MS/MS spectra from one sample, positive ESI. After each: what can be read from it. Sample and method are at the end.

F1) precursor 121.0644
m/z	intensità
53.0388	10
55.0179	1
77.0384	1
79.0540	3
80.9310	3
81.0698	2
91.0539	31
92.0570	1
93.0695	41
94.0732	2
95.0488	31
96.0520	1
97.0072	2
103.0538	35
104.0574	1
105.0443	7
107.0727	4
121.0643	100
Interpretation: The ion is C8H9O+. (p = 1.00). Eluted at 31.8 min.

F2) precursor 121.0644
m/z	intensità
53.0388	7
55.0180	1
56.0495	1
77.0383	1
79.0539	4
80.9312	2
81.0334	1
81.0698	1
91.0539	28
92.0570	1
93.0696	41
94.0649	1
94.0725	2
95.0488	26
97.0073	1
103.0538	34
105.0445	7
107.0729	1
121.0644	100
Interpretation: The ion is C8H9O+. Likely class: Benzene and substituted derivatives. (p = 1.00). Eluted at 31.6 min.

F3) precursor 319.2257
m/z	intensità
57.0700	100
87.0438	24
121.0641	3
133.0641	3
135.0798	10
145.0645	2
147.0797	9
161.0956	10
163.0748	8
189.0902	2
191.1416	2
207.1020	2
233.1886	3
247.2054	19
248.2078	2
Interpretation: The ion is C20H31O3+. Likely class: Benzene and substituted derivatives. (p = 1.00). Eluted at 31.6 min.

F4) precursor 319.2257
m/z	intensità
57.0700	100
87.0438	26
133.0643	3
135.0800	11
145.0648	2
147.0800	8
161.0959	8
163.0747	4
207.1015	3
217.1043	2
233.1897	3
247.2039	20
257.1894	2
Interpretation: The ion is C20H31O3+. Likely class: Benzene and substituted derivatives. (p = 1.00). Eluted at 31.8 min.

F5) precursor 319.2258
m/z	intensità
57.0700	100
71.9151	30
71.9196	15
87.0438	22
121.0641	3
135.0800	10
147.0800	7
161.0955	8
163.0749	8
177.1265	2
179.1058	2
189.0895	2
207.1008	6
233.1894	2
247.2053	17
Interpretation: The ion is C20H31O3+. Likely class: Benzene and substituted derivatives. (p = 1.00). Eluted at 31.2 min.

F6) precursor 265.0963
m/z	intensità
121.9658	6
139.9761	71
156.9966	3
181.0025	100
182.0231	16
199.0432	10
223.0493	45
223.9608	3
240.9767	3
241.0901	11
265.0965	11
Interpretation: No annotation. Eluted at 31.2 min.

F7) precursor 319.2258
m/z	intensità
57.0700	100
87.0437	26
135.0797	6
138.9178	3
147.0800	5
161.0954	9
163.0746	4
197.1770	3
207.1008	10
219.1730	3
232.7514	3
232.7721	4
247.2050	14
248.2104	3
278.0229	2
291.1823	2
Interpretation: The ion is C20H31O3+. Likely class: Benzene and substituted derivatives. (p = 1.00). Eluted at 31.1 min.

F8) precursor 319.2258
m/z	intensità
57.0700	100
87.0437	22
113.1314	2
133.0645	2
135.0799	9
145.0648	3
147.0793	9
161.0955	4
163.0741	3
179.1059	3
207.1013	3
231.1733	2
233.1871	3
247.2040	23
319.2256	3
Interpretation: The ion is C20H31O3+. Likely class: Benzene and substituted derivatives. (p = 1.00). Eluted at 31.4 min.

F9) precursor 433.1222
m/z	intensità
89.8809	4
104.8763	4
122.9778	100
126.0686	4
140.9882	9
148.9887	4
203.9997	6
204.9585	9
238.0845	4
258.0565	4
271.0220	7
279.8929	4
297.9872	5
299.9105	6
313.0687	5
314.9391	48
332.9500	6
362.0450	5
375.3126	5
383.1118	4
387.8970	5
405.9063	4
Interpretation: Unassigned. Eluted at 30.9 min.

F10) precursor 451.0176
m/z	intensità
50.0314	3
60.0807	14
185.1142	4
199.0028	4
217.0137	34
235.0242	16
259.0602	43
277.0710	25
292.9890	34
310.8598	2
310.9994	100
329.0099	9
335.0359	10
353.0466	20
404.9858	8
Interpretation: Not annotated. Eluted at 30.8 min.

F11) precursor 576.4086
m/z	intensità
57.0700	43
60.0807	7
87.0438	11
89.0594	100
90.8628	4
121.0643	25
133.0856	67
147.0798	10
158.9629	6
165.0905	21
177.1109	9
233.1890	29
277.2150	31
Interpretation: The ion is C30H58NO9+. (p = 1.00). Eluted at 31.9 min.

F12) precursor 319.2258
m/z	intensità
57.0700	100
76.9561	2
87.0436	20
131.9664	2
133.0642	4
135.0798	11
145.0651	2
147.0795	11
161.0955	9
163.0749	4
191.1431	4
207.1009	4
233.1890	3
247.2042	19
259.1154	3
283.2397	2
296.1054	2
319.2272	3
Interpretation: The ion is C20H31O3+. Likely class: Benzene and substituted derivatives. (p = 1.00). Eluted at 31.9 min.

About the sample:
Species: Staphylococcus aureus
MS platform: Q Exactive Plus
Study design: Staphylococcus aureus lipoprotein Lpl1 from strain SA113 was digested with trypsin and the resulting lipopeptides analysed by LC-MS/MS to determine their lipid moiety structures (diacyl and triacyl).
This injection: extract: trypsin digest in MeOH/H2O 1:1; material: purified lipoprotein Lpl1 tryptic digest; strain: SA113
Study: Staphylococcus aureus lipopeptides
Keywords: Staphylococcus aureus, lipopeptides, septic arthritis
Accession: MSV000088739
